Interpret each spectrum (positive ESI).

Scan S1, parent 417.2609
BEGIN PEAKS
119.0806/6,
201.0531/5,
357.2390/20 (C21H34NaO3+ (loss of C2H4O2)),
417.2589/100 (C23H38NaO5+ precursor)
END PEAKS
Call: Composition C23H38NaO5+; not identified further. Eluted at 7.9 min.
Ranked candidates for C23H38O5 [M+Na]+: C=C(CC(=O)C(C)CCCC1(CO)OC1CCC(C)=CCOC(C)=O)C(C)C 22%; CC(=O)OCC=C(C)CCC1OC1(CO)CCCC(C)C(=O)C=C(C)C(C)C 9%; COC1CC2(CCC3(O2)C(C)CC(OC(C)=O)C2C(C)(C)CCCC23C)CO1 8%; something else 61%

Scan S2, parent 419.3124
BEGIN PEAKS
137.0573/4 (C6H10NaO2+),
357.2670/6,
359.2901/53 (C22H40NaO2+ (loss of C2H4O2)),
360.2918/7,
379.2838/9,
417.2134/4,
417.2924/12,
419.3126/100 (C24H44NaO4+ precursor)
END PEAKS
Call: Likely formula C24H44O4 ([M+Na]+, ion C24H44NaO4+). Class: Fatty Acyls. Eluted at 9.8 min.
Ranked candidates for C24H44O4 [M+Na]+: butyl (Z,12R)-12-acetyloxyoctadec-9-enoate, CCCCCCC(CC=CCCCCCCCC(=O)OCCCC)OC(C)=O 22%; C=C(CCCC(C)CCCC(C)CCCC(C)C)C(COC(C)=O)OC(C)=O 8%; 9-acetyloxydocos-13-enoic acid, CCCCCCCCC=CCCCC(CCCCCCCC(=O)O)OC(C)=O 4%; something else 66%

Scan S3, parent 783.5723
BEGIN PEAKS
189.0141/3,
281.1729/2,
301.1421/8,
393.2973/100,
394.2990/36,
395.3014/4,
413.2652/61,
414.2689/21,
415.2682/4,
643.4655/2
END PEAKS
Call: Unassigned. Eluted at 9.9 min.

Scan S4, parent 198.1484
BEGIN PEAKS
91.0549/2 (C7H7+ (loss of C4H13NO2)),
95.0835/3,
97.0665/3,
105.0706/3 (C8H9+ (loss of C3H11NO2)),
107.0850/8 (C8H11+ (loss of C3H9NO2)),
109.0629/2,
119.0868/3,
120.0939/2,
121.1010/6 (C9H13+ (loss of C2H7NO2)),
123.0786/3,
135.1162/9 (C10H15+ (loss of CH5NO2)),
153.1272/2 (C10H17O+ (loss of CH3NO)),
163.1114/11 (C11H15O+ (loss of H2O + NH3)),
181.1222/100 (C11H17O2+ (loss of NH3)),
182.1257/18
END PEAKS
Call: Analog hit: Homoanatoxin-a | CCC(=O)C1=CCCC2CCC1N2 | [M+H]+ | delta +18.0106 | +H2O. That gives C11H20NO2+. The formula is firmer than the structure. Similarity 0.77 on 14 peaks. Eluted at 3.3 min.

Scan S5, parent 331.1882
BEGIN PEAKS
105.0305/4 (C5H6NaO+),
156.0905/2,
233.1140/8 (C12H18NaO3+ (loss of C6H10O)),
329.1776/2,
331.1873/100 (C18H28NaO4+ precursor)
END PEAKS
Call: Composition C18H28NaO4+; not identified further. Eluted at 3.5 min.

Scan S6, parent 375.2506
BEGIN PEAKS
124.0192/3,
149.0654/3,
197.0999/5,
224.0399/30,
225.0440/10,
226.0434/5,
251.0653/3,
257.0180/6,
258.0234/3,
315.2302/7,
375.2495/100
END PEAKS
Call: Not annotated. Eluted at 8.3 min.

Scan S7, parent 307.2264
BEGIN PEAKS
105.0694/24 (C8H9+),
107.0866/38,
119.0859/16 (C9H11+ (loss of C10H20O3)),
121.0999/11,
125.0981/11,
131.0845/22 (C10H11+ (loss of C9H20O3)),
133.1016/15 (C10H13+ (loss of C9H18O3)),
145.1007/21 (C11H13+ (loss of C8H18O3)),
147.1162/16 (C11H15+ (loss of C8H16O3)),
159.1156/22 (C12H15+ (loss of C7H16O3)),
175.1469/16 (C13H19+ (loss of C6H12O3)),
185.1313/26,
203.1394/18,
219.1752/33 (C15H23O+ (loss of C4H8O2)),
235.1686/28 (C15H23O2+ (loss of C4H8O)),
236.1690/11,
239.1826/13,
257.1899/27 (C18H25O+ (loss of CH6O2)),
275.2001/100 (C18H27O2+ (loss of CH4O)),
276.2042/15,
289.2162/31 (C19H29O2+ (loss of H2O)),
307.2274/25 (C19H31O3+ precursor)
END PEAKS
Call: Composition C19H31O3+; not identified further. Eluted at 6.8 min.

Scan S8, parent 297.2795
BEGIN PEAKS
97.1024/13,
107.0863/18 (C8H11+ (loss of C11H26O2)),
109.1026/14,
121.1005/27 (C9H13+ (loss of C10H24O2)),
125.0950/13 (C8H13O+ (loss of C11H24O)),
135.1169/29 (C10H15+ (loss of C9H22O2)),
139.1125/21 (C9H15O+ (loss of C10H22O)),
143.1052/12,
149.1326/35 (C11H17+ (loss of C8H20O2)),
153.1268/26 (C10H17O+ (loss of C9H20O)),
163.1486/31 (C12H19+ (loss of C7H18O2)),
167.1429/17 (C11H19O+ (loss of C8H18O)),
177.1646/20,
181.1579/17 (C12H21O+ (loss of C7H16O)),
191.1792/15,
195.1738/17 (C13H23O+ (loss of C6H14O)),
223.2065/16 (C15H27O+ (loss of C4H10O)),
261.2581/100 (C19H33+ (loss of 2 H2O)),
262.2610/31,
279.2689/98 (C19H35O+ (loss of H2O)),
280.2720/13,
297.2789/12 (C19H37O2+ precursor)
END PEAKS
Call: Composition C19H37O2+; not identified further. Eluted at 9.5 min.

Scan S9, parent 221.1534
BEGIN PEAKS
105.0748/3,
109.0665/4,
119.0876/3,
123.0804/13 (C8H11O+ (loss of C6H10O)),
123.1163/3 (C9H15+ (loss of C5H6O2)),
130.0794/6,
133.1024/7,
135.0811/4 (C9H11O+ (loss of C5H10O)),
147.0816/4,
151.0756/24 (C9H11O2+ (loss of C5H10)),
161.1325/23 (C12H17+ (loss of C2H4O2)),
162.1353/6,
163.1110/9 (C11H15O+ (loss of C3H6O)),
165.0927/4,
173.1371/3,
177.1293/6,
179.1026/4,
179.1429/8 (C12H19O+ (loss of C2H2O)),
185.1333/4 (C14H17+ (loss of 2 H2O)),
203.1439/6 (C14H19O+ (loss of H2O)),
221.1530/100 (C14H21O2+ precursor)
END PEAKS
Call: Composition C14H21O2+; not identified further. Eluted at 3.8 min.

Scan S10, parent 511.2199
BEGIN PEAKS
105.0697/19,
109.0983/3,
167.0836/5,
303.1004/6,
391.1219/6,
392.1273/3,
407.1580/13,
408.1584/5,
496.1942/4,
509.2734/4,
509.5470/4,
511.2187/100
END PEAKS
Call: Unknown. Eluted at 9.5 min.

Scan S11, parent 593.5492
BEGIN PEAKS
109.1008/3,
125.0966/2,
135.1161/4 (C10H15+),
139.1113/2,
149.1321/6 (C11H17+),
153.1271/3,
157.1230/2,
163.1475/5 (C12H19+),
167.1438/3,
177.1636/2,
181.1599/2,
185.1560/3,
199.1675/3,
205.1958/2,
261.2572/13 (C19H33+),
279.2673/20 (C19H35O+),
280.2704/4,
297.2791/100 (C19H37O2+),
298.2820/18
END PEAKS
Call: Composition C38H73O4+; not identified further. Eluted at 9.5 min.

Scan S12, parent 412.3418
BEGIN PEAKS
97.0653/11 (C6H9O+),
107.0864/4,
121.1010/4,
135.1163/12 (C10H15+),
137.1339/2,
149.1321/7 (C11H17+),
163.1478/2,
165.1646/4,
261.2561/17 (C19H33+ (loss of C5H13NO4)),
262.2603/4,
279.2677/100 (C19H35O+ (loss of C5H11NO3)),
280.2717/19,
296.2934/12 (C19H38NO+ (loss of C5H8O3)),
297.2904/3
END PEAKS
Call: Composition C24H46NO4+; not identified further. Eluted at 10.8 min.
Ranked candidates for C24H42O4 [M+NH4]+: 3-Acetoxy-1-propen-1-yl 5-methyleneoctadecanoate, C=C(CCCCCCCCCCCCC)CCCC(=O)OC=CCOC(C)=O 21%; something else 79%

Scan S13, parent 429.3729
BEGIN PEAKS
109.0999/5,
135.0820/7,
137.0969/7 (C9H13O+),
139.0741/4,
149.0959/11 (C10H13O+),
159.1171/4 (C12H15+),
163.1117/12 (C11H15O+),
165.0915/68 (C10H13O2+),
166.0947/8,
173.1332/4 (C13H17+),
175.1105/7 (C12H15O+),
177.0912/16 (C11H13O2+),
187.1102/5,
191.1069/15 (C12H15O2+),
201.1257/4,
203.1064/4 (C13H15O2+),
205.1220/12 (C13H17O2+),
219.1407/7,
233.1526/5 (C15H21O2+ (loss of C14H28)),
247.1676/4 (C16H23O2+ (loss of C13H26)),
261.1848/4 (C17H25O2+ (loss of C12H24)),
429.3726/100 (C29H49O2+ precursor)
END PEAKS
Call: Composition C29H49O2+; not identified further. Class: Prenol lipids. Eluted at 11.2 min.

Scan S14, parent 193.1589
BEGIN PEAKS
91.0536/10 (C7H7+ (loss of C6H14O)),
93.0693/7 (C7H9+ (loss of C6H12O)),
95.0493/7 (C6H7O+ (loss of C7H14)),
105.0688/11 (C8H9+ (loss of C5H12O)),
107.0862/13 (C8H11+ (loss of C5H10O)),
108.0915/7,
109.0646/69 (C7H9O+ (loss of C6H12)),
109.1000/19 (C8H13+ (loss of C5H8O)),
110.0694/12,
119.0848/18 (C9H11+ (loss of C4H10O)),
121.1029/8,
123.0834/9,
123.1175/20 (C9H15+ (loss of C4H6O)),
133.1004/25 (C10H13+ (loss of C3H8O)),
135.1165/48 (C10H15+ (loss of C3H6O)),
136.1190/7,
137.0959/25 (C9H13O+ (loss of C4H8)),
149.1333/16 (C11H17+ (loss of C2H4O)),
151.1141/9,
175.1484/47 (C13H19+ (loss of H2O)),
176.1543/15,
193.1580/100 (C13H21O+ precursor)
END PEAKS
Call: Composition C13H21O+; not identified further. Eluted at 4.9 min.
Ranked candidates for C13H20O [M+H]+: Ionone, CC(=O)C=CC1C(C)=CCCC1(C)C 39%; pseudoionone, CC(=O)C=CC=C(C)CCC=C(C)C 10%; 7-methyl-4-propan-2-yl-1,3,3a,4,5,7a-hexahydroinden-2-one, CC1=CCC(C(C)C)C2CC(=O)CC12 4%; something else 47%

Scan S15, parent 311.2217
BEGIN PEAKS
105.0708/6 (C8H9+),
107.0854/6 (C8H11+),
117.0704/4 (C9H9+ (loss of C9H22O4)),
119.0861/7 (C9H11+ (loss of C9H20O4)),
121.1021/5 (C9H13+ (loss of C9H18O4)),
131.0857/8 (C10H11+ (loss of C8H20O4)),
133.1010/11 (C10H13+ (loss of C8H18O4)),
145.1011/7 (C11H13+ (loss of C7H18O4)),
147.1172/6 (C11H15+ (loss of C7H16O4)),
149.0955/6 (C10H13O+ (loss of C8H18O3)),
159.1166/7 (C12H15+ (loss of C6H16O4)),
163.1109/7 (C11H15O+ (loss of C7H16O3)),
171.1152/5,
235.1703/4 (C15H23O2+ (loss of C3H8O2)),
239.1785/6 (C18H23+ (loss of H8O4)),
247.2048/6 (C17H27O+ (loss of CH2O2 + H2O)),
257.1898/14 (C18H25O+ (loss of 3 H2O)),
265.2150/4 (C17H29O2+ (loss of CH2O2)),
275.2006/100 (C18H27O2+ (loss of 2 H2O)),
276.2037/19,
293.2108/18 (C18H29O3+ (loss of H2O)),
294.2162/6
END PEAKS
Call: Composition C18H31O4+; not identified further. Eluted at 3.8 min.

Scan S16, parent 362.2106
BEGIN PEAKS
105.0342/7,
153.0670/2,
157.0290/3,
178.0781/3,
203.0727/5,
204.0806/37 (C15H10N+ from *C(C#N)=C(c1ccccc1)c1ccccc1),
205.0815/9,
232.0758/100 (C16H10NO+ from *C(=O)C(C#N)=C(c1ccccc1)c1ccccc1),
233.0784/16,
234.0835/3,
250.0863/92 (C16H12NO2+ from *OC(=O)C(C#N)=C(c1ccccc1)c1ccccc1),
251.0895/11
END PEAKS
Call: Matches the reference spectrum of Octocrylene. Formula C24H27NO2, ion [M+H]+, structure CCCCC(CC)COC(=O)C(C#N)=C(c1ccccc1)c1ccccc1. Regioisomers cannot be ruled out by MS2. Compound class: Benzene and substituted derivatives. Eluted at 8.1 min.

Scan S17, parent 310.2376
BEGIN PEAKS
107.0489/4,
117.0706/4,
119.0853/3,
131.0858/4 (C10H11+ (loss of C8H21NO3)),
133.1010/6 (C10H13+ (loss of C8H19NO3)),
135.0805/4,
135.1166/3,
145.1015/3,
149.0954/15 (C10H13O+ (loss of C8H19NO2)),
159.1165/5 (C12H15+ (loss of C6H17NO3)),
161.1321/16 (C12H17+ (loss of C6H15NO3)),
163.1119/10 (C11H15O+ (loss of C7H17NO2)),
169.1026/4,
173.1306/7,
179.1421/17 (C12H19O+ (loss of C6H13NO2)),
180.1457/4,
223.1315/4,
257.1903/9 (C18H25O+ (loss of 2 H2O + NH3)),
275.1999/100 (C18H27O2+ (loss of H2O + NH3)),
276.2066/22 (C18H28O2+•),
293.2101/20 (C18H29O3+ (loss of NH3)),
294.2149/4
END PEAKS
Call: Composition C18H32NO3+; not identified further. Eluted at 6.2 min.

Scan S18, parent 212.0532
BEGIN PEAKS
104.0494/1,
109.0104/28 (C6H5S+ (loss of C7H5N)),
110.0124/2,
111.0072/1,
167.0772/1,
184.0354/1,
212.0533/100 (C13H10NS+ precursor)
END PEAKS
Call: Composition C13H10NS+; not identified further. Class: Benzothiazoles. Eluted at 4.9 min.

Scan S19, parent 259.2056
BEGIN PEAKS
105.0697/16 (C8H9+ (loss of C10H18O)),
119.0862/33 (C9H11+ (loss of C9H16O)),
121.1021/11 (C9H13+ (loss of C9H14O)),
131.0862/10 (C10H11+ (loss of C8H16O)),
133.0996/24,
135.0797/14 (C9H11O+ (loss of C9H16)),
143.0850/10 (C11H11+ (loss of C7H16O)),
145.1005/20 (C11H13+ (loss of C7H14O)),
146.1054/11,
147.1189/15,
157.0992/18,
159.1172/16 (C12H15+ (loss of C6H12O)),
161.1316/22 (C12H17+ (loss of C6H10O)),
171.1156/10 (C13H15+ (loss of C5H12O)),
173.1348/11,
175.1480/54 (C13H19+ (loss of C5H8O)),
177.1639/12 (C13H21+ (loss of C5H6O)),
185.1325/12 (C14H17+ (loss of C4H10O)),
201.1646/18 (C15H21+ (loss of C3H6O)),
203.1438/13 (C14H19O+ (loss of C4H8)),
241.1942/25 (C18H25+ (loss of H2O)),
259.2053/100 (C18H27O+ precursor)
END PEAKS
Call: Composition C18H27O+; not identified further. Class: Prenol lipids. Eluted at 7.5 min.

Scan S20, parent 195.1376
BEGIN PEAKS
91.0547/12 (C7H7+ (loss of C5H12O2)),
92.0555/5,
93.0710/12,
94.0757/5,
103.0547/5 (C8H7+ (loss of C4H12O2)),
105.0699/4,
107.0869/12,
119.0856/15 (C9H11+ (loss of C3H8O2)),
120.0870/4,
121.1016/88 (C9H13+ (loss of C3H6O2)),
122.1050/10,
129.0735/3,
133.0645/3,
135.1169/100 (C10H15+ (loss of C2H4O2)),
136.1195/11,
145.0998/12,
146.1050/4,
163.1123/85 (C11H15O+ (loss of CH4O)),
164.1153/23,
177.1696/4,
179.1143/3,
195.1384/16 (C12H19O2+ precursor)
END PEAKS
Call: Composition C12H19O2+; not identified further. Eluted at 6.1 min.

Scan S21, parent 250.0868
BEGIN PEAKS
104.0496/4,
105.0339/10 (C7H5O+ (loss of C9H7NO)),
128.0491/2,
129.0329/3,
147.0415/2,
154.0344/2,
165.0695/3,
169.0582/3,
176.0613/21 (C14H8+•),
177.0693/26 (C14H9+ (loss of C2H3NO2)),
178.0760/13,
181.0636/6,
182.0978/2,
183.0821/2,
203.0731/32 (C15H9N+•),
204.0802/56 (C15H10N+ (loss of CH2O2)),
205.0810/5,
206.0947/4,
232.0760/100 (C16H10NO+ (loss of H2O)),
233.0805/15,
234.0821/3,
250.0850/14 (C16H12NO2+ precursor)
END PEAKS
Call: Formula C16H11NO2, ion [M+H]+. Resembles 2-Cyano-3,3-diphenylacrylic acid (N#CC(C(=O)O)=C(c1ccccc1)c1ccccc1) but not peak for peak; possibly an isomer. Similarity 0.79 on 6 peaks. Possibly an in-source product of S16. Eluted at 8.1 min.

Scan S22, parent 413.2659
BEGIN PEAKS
119.0869/4,
293.2216/20,
294.2205/4,
353.2454/100 (C22H34NaO2+ (loss of C2H4O2)),
354.2515/25,
355.2498/4,
411.2776/6,
413.2701/27 (C24H38NaO4+ precursor)
END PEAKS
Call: Composition C24H38NaO4+; not identified further. Eluted at 8.5 min.
Ranked candidates for C24H38O4 [M+Na]+: CC(=O)OC1CC2C(C)(C)CCCC2(C)C23CCC(C)(C2)C(OC(C)=O)CC13 12%; Larixyl acetate, C=CC(C)(CCC1C(=C)CC(OC(C)=O)C2C(C)(C)CCCC12C)OC(C)=O 3%; something else 85%

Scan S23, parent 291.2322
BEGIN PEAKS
91.0568/8,
93.0702/9 (C7H9+ (loss of C12H22O2)),
95.0866/8 (C7H11+ (loss of C12H20O2)),
105.0702/8 (C8H9+ (loss of C11H22O2)),
107.0868/17,
117.0684/6,
121.1018/20 (C9H13+ (loss of C10H18O2)),
131.0848/8 (C10H11+ (loss of C9H20O2)),
133.1016/10 (C10H13+ (loss of C9H18O2)),
135.1173/28 (C10H15+ (loss of C9H16O2)),
147.1178/16 (C11H15+ (loss of C8H16O2)),
149.1325/44 (C11H17+ (loss of C8H14O2)),
159.1165/12 (C12H15+ (loss of C7H16O2)),
161.1320/12 (C12H17+ (loss of C7H14O2)),
163.1499/14,
171.1159/7,
173.1321/7 (C13H17+ (loss of C6H14O2)),
175.1452/8,
177.1256/7,
241.1955/9 (C18H25+ (loss of CH6O2)),
259.2056/22 (C18H27O+ (loss of CH4O)),
291.2317/100 (C19H31O2+ precursor)
END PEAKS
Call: Composition C19H31O2+; not identified further. Eluted at 6.4 min.

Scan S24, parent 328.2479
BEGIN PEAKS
105.0685/7,
119.0851/7 (C9H11+),
131.0865/6 (C10H11+ (loss of C8H23NO4)),
133.1016/11 (C10H13+ (loss of C8H21NO4)),
135.1169/5 (C10H15+ (loss of C8H19NO4)),
145.1016/7 (C11H13+ (loss of C7H21NO4)),
147.1169/8 (C11H15+ (loss of C7H19NO4)),
149.0956/8 (C10H13O+ (loss of C8H21NO3)),
149.1324/23 (C11H17+ (loss of C7H17NO4)),
159.1160/10 (C12H15+ (loss of C6H19NO4)),
163.1110/9 (C11H15O+ (loss of C7H19NO3)),
177.1274/10 (C12H17O+ (loss of C6H17NO3)),
195.1384/54 (C12H19O2+ (loss of C6H15NO2)),
196.1407/9,
213.1490/21 (C12H21O3+ (loss of C6H13NO)),
214.1503/5,
257.1896/10 (C18H25O+ (loss of H9NO3)),
265.2162/6 (C17H29O2+ (loss of CH5NO2)),
275.2005/100 (C18H27O2+ (loss of 2 H2O + NH3)),
276.2023/15,
293.2113/39 (C18H29O3+ (loss of H2O + NH3)),
294.2113/6
END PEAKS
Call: Likely formula C18H30O4 ([M+NH4]+, ion C18H34NO4+). Eluted at 3.8 min.

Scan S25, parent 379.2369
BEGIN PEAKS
105.0336/6 (C7H5O+),
157.0282/2,
182.0969/3,
203.0741/3,
204.0807/22 (C15H10N+ from *C(C#N)=C(c1ccccc1)c1ccccc1),
205.0844/4,
232.0760/50,
233.0782/12,
250.0865/100 (C16H12NO2+ from *OC(=O)C(C#N)=C(c1ccccc1)c1ccccc1),
251.0885/19,
268.0941/3
END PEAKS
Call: Best structure, with high confidence: Octocrylene, CCCCC(CC)COC(=O)C(C#N)=C(c1ccccc1)c1ccccc1 (C24H27NO2, [M+NH4]+). Class: Benzene and substituted derivatives. Eluted at 8.1 min.
Ranked candidates for C24H27NO2 [M+NH4]+: Octocrylene, CCCCC(CC)COC(=O)C(C#N)=C(c1ccccc1)c1ccccc1 92%; something else 8%

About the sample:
Sample origin: Cyanobacteria
MS platform: maXis
Dataset: Cyanobacteria Plate 32 33 34
